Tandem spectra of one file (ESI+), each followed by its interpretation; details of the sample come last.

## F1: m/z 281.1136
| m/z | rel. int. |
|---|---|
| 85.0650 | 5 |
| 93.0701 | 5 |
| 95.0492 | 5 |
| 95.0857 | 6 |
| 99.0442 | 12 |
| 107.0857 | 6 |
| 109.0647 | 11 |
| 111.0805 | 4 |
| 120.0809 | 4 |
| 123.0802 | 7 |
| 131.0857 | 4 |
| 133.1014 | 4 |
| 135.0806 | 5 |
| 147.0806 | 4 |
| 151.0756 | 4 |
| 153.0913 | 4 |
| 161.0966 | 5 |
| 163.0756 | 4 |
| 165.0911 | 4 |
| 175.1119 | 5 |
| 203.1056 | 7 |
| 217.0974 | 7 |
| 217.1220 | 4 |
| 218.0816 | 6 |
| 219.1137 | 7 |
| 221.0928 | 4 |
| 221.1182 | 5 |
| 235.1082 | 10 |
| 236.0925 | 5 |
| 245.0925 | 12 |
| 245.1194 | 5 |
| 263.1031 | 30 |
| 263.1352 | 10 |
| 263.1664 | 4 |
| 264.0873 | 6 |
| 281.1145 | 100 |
The ion is C13H17N2O5+. Elutes at 69 s.
Annotated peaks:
- 85.0650 = C5H9O+
- 93.0701 = C7H9+
- 95.0492 = C6H7O+
- 95.0857 = C7H11+
- 99.0442 = C5H7O2+
- 107.0857 = C8H11+
- 109.0647 = C7H9O+
- 111.0805 = C7H11O+
- 120.0809 = C8H10N+
- 123.0802 = C8H11O+
- 131.0857 = C10H11+
- 133.1014 = C10H13+
- 135.0806 = C9H11O+
- 147.0806 = C10H11O+
- 151.0756 = C9H11O2+
- 153.0913 = C9H13O2+
- 161.0966 = C11H13O+
- 163.0756 = C10H11O2+
- 165.0911 = C10H13O2+
- 175.1119 = C12H15O+
- 217.0974 = C12H13N2O2+ loss of CH2O2 + H2O
- 218.0816 = C12H12NO3+ loss of CH5NO2
- 219.1137 = C12H15N2O2+ loss of CH2O3
- 221.0928 = C11H13N2O3+ loss of C2H4O2
- 235.1082 = C12H15N2O3+ loss of CH2O2
- 236.0925 = C12H14NO4+ loss of CH3NO
- 245.0925 = C13H13N2O3+ loss of 2 H2O
- 263.1031 = C13H15N2O4+ loss of H2O
- 264.0873 = C13H14NO5+ loss of NH3
- 281.1145 = precursor

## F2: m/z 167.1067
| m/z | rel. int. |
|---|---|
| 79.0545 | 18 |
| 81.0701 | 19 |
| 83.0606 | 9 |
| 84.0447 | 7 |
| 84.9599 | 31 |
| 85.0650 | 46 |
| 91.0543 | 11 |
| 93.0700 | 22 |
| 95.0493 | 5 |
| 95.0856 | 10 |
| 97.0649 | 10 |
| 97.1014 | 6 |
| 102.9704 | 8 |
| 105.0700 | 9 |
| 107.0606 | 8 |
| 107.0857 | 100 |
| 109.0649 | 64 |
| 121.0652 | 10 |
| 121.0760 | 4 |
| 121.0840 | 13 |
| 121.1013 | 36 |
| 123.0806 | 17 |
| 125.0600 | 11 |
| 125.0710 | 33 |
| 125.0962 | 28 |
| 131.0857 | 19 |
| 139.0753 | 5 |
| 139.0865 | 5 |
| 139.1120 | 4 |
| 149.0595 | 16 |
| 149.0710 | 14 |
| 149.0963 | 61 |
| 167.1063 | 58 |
The ion is C10H15O2+. Elutes at 70 s.
Annotated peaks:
- 79.0545 = C6H7+ loss of C4H8O2
- 81.0701 = C6H9+ loss of C4H6O2
- 85.0650 = C5H9O+ loss of C5H6O
- 91.0543 = C7H7+ loss of C3H8O2
- 93.0700 = C7H9+ loss of C3H6O2
- 95.0493 = C6H7O+ loss of C4H8O
- 95.0856 = C7H11+ loss of C3H4O2
- 97.0649 = C6H9O+ loss of C4H6O
- 97.1014 = C7H13+ loss of C3H2O2
- 105.0700 = C8H9+ loss of C2H6O2
- 107.0857 = C8H11+ loss of C2H4O2
- 109.0649 = C7H9O+ loss of C3H6O
- 121.0652 = C8H9O+ loss of C2H6O
- 123.0806 = C8H11O+ loss of C2H4O
- 125.0600 = C7H9O2+ loss of C3H6
- 125.0962 = C8H13O+ loss of C2H2O
- 131.0857 = C10H11+ loss of 2 H2O
- 139.0753 = C8H11O2+ loss of C2H4
- 139.1120 = C9H15O+ loss of CO
- 149.0963 = C10H13O+ loss of H2O
- 167.1063 = precursor

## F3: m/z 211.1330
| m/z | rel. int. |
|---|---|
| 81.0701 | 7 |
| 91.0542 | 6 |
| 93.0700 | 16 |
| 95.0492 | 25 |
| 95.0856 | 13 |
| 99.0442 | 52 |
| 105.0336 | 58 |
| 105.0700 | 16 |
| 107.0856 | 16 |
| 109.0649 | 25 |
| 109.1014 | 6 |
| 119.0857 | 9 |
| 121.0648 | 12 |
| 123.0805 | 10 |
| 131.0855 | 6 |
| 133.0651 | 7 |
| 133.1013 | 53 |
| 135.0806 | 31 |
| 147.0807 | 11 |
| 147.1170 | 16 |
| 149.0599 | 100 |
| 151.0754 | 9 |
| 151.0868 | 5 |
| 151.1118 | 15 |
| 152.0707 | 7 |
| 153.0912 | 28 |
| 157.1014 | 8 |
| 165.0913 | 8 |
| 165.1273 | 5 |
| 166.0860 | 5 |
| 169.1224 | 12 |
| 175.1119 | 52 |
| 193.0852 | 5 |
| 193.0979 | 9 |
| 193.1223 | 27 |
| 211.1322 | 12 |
The ion is C12H19O3+. Elutes at 71 s.
Annotated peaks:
- 81.0701 = C6H9+
- 91.0542 = C7H7+
- 93.0700 = C7H9+
- 95.0492 = C6H7O+
- 95.0856 = C7H11+
- 99.0442 = C5H7O2+
- 105.0336 = C7H5O+
- 105.0700 = C8H9+
- 107.0856 = C8H11+
- 109.0649 = C7H9O+
- 109.1014 = C8H13+
- 119.0857 = C9H11+ loss of C3H8O3
- 121.0648 = C8H9O+ loss of C4H10O2
- 123.0805 = C8H11O+ loss of C4H8O2
- 131.0855 = C10H11+ loss of C2H8O3
- 133.0651 = C9H9O+ loss of C3H10O2
- 133.1013 = C10H13+ loss of C2H6O3
- 135.0806 = C9H11O+ loss of C3H8O2
- 147.0807 = C10H11O+ loss of C2H8O2
- 147.1170 = C11H15+ loss of CH2O2 + H2O
- 149.0599 = C9H9O2+ loss of C3H10O
- 151.0754 = C9H11O2+ loss of C3H8O
- 151.1118 = C10H15O+ loss of C2H4O2
- 153.0912 = C9H13O2+ loss of C3H6O
- 157.1014 = C12H13+ loss of 3 H2O
- 165.0913 = C10H13O2+ loss of C2H6O
- 165.1273 = C11H17O+ loss of CH2O2
- 169.1224 = C10H17O2+ loss of C2H2O
- 175.1119 = C12H15O+ loss of 2 H2O
- 193.1223 = C12H17O2+ loss of H2O
- 211.1322 = precursor

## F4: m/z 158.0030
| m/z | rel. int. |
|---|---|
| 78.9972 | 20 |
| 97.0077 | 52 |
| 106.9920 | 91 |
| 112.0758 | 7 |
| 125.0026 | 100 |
No confident match or formula. Elutes at 72 s.

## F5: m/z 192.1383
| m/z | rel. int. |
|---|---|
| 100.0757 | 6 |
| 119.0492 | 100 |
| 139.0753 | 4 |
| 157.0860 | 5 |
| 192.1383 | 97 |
The ion is C12H18NO+. Likely class: Benzene and substituted derivatives. Elutes at 72 s.
Annotated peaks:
- 100.0757 = C5H10NO+ loss of C7H8
- 119.0492 = C8H7O+ loss of C4H11N
- 192.1383 = precursor

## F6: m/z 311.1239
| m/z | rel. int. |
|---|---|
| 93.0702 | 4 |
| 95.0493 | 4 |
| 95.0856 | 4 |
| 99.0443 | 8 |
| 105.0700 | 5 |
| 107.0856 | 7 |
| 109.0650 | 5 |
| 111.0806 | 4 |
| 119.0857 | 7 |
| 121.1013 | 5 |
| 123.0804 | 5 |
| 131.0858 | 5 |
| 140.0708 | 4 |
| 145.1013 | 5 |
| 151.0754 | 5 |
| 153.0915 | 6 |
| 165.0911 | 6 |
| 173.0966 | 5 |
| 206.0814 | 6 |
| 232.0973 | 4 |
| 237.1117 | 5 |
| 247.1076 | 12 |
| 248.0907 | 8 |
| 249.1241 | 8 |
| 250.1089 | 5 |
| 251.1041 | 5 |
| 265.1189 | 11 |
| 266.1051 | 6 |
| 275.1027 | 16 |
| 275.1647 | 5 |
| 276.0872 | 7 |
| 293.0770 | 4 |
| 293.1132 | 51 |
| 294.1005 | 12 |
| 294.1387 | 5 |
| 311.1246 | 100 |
Ion C14H19N2O6+, likely [M+H]+ of C14H18N2O6; structure open. Elutes at 73 s.
Annotated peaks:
- 93.0702 = C7H9+
- 95.0493 = C6H7O+
- 95.0856 = C7H11+
- 99.0443 = C5H7O2+
- 105.0700 = C8H9+
- 107.0856 = C8H11+
- 109.0650 = C7H9O+
- 111.0806 = C7H11O+
- 119.0857 = C9H11+
- 123.0804 = C8H11O+
- 131.0858 = C10H11+
- 140.0708 = C7H10NO2+
- 145.1013 = C11H13+
- 151.0754 = C9H11O2+
- 153.0915 = C9H13O2+
- 165.0911 = C10H13O2+
- 173.0966 = C12H13O+
- 206.0814 = C11H12NO3+
- 232.0973 = C13H14NO3+ loss of CH5NO3
- 237.1117 = C13H17O4+ loss of CH2N2O2
- 247.1076 = C13H15N2O3+ loss of CH2O2 + H2O
- 249.1241 = C13H17N2O3+ loss of CH2O3
- 265.1189 = C13H17N2O4+ loss of CH2O2
- 275.1027 = C14H15N2O4+ loss of 2 H2O
- 276.0872 = C14H14NO5+ loss of H2O + NH3
- 293.1132 = C14H17N2O5+ loss of H2O
- 311.1246 = precursor
Candidates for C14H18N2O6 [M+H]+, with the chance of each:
- 0.15 O=C(O)CCCCN=CC=C1C=C(C(=O)O)NC(C(=O)O)C1
- 0.85 something else

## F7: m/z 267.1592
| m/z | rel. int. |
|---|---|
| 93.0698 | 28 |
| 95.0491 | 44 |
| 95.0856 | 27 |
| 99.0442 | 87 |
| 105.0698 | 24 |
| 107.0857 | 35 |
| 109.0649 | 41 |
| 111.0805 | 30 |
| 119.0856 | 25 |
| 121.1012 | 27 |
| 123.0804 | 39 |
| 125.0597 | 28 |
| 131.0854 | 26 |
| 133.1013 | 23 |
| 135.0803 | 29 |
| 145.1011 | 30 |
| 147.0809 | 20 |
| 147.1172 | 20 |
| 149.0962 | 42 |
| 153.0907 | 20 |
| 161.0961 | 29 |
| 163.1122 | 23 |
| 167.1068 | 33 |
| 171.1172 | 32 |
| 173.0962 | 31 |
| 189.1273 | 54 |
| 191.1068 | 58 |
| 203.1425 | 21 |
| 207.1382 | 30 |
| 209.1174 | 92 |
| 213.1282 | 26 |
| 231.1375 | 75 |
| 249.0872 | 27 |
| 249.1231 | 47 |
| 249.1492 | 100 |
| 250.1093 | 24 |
The ion is C15H23O4+. Elutes at 74 s.
Annotated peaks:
- 93.0698 = C7H9+
- 95.0491 = C6H7O+
- 95.0856 = C7H11+
- 99.0442 = C5H7O2+
- 105.0698 = C8H9+
- 107.0857 = C8H11+
- 109.0649 = C7H9O+
- 111.0805 = C7H11O+
- 119.0856 = C9H11+
- 123.0804 = C8H11O+
- 125.0597 = C7H9O2+
- 131.0854 = C10H11+
- 133.1013 = C10H13+
- 135.0803 = C9H11O+
- 145.1011 = C11H13+
- 147.0809 = C10H11O+
- 147.1172 = C11H15+
- 149.0962 = C10H13O+
- 153.0907 = C9H13O2+
- 161.0961 = C11H13O+
- 163.1122 = C11H15O+
- 167.1068 = C10H15O2+
- 171.1172 = C13H15+ loss of C2H8O4
- 173.0962 = C12H13O+ loss of C3H10O3
- 189.1273 = C13H17O+ loss of C2H6O3
- 191.1068 = C12H15O2+ loss of C3H8O2
- 203.1425 = C14H19O+ loss of CH2O2 + H2O
- 207.1382 = C13H19O2+ loss of C2H4O2
- 209.1174 = C12H17O3+ loss of C3H6O
- 213.1282 = C15H17O+ loss of 3 H2O
- 231.1375 = C15H19O2+ loss of 2 H2O
- 249.1492 = C15H21O3+ loss of H2O

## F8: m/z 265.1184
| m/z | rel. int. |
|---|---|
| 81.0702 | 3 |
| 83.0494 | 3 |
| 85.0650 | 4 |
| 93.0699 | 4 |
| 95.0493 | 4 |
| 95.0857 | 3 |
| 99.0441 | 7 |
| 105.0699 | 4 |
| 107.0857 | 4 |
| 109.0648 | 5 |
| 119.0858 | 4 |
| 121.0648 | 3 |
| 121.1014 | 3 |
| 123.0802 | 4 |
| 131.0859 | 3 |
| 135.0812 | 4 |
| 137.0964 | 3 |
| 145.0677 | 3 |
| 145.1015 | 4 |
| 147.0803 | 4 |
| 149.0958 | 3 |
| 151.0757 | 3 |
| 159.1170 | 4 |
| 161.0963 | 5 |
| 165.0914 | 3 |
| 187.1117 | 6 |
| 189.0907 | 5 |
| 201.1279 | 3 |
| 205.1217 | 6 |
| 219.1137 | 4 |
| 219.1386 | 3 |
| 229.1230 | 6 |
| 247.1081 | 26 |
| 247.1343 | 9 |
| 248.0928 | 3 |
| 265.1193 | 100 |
The ion is C13H17N2O4+. Elutes at 74 s.
Annotated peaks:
- 81.0702 = C6H9+
- 83.0494 = C5H7O+
- 85.0650 = C5H9O+
- 93.0699 = C7H9+
- 95.0493 = C6H7O+
- 95.0857 = C7H11+
- 99.0441 = C5H7O2+
- 105.0699 = C8H9+
- 107.0857 = C8H11+
- 109.0648 = C7H9O+
- 119.0858 = C9H11+
- 121.0648 = C8H9O+
- 123.0802 = C8H11O+
- 131.0859 = C10H11+
- 135.0812 = C9H11O+
- 137.0964 = C9H13O+
- 145.1015 = C11H13+
- 147.0803 = C10H11O+
- 149.0958 = C10H13O+
- 151.0757 = C9H11O2+
- 159.1170 = C12H15+
- 161.0963 = C11H13O+
- 165.0914 = C10H13O2+
- 189.0907 = C12H13O2+ loss of CH4N2O2
- 219.1137 = C12H15N2O2+ loss of CH2O2
- 247.1081 = C13H15N2O3+ loss of H2O
- 248.0928 = C13H14NO4+ loss of NH3
- 265.1193 = precursor

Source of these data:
Source given for the study: environmental samples
Acquired on: Q Exactive
Study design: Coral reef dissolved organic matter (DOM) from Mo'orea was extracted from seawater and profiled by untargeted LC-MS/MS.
Material: seawater DOM (PPL extract)
Method: Q Exactive LC-MS/MS, PPL extract
Setting: coral reef, Mo'orea
Project: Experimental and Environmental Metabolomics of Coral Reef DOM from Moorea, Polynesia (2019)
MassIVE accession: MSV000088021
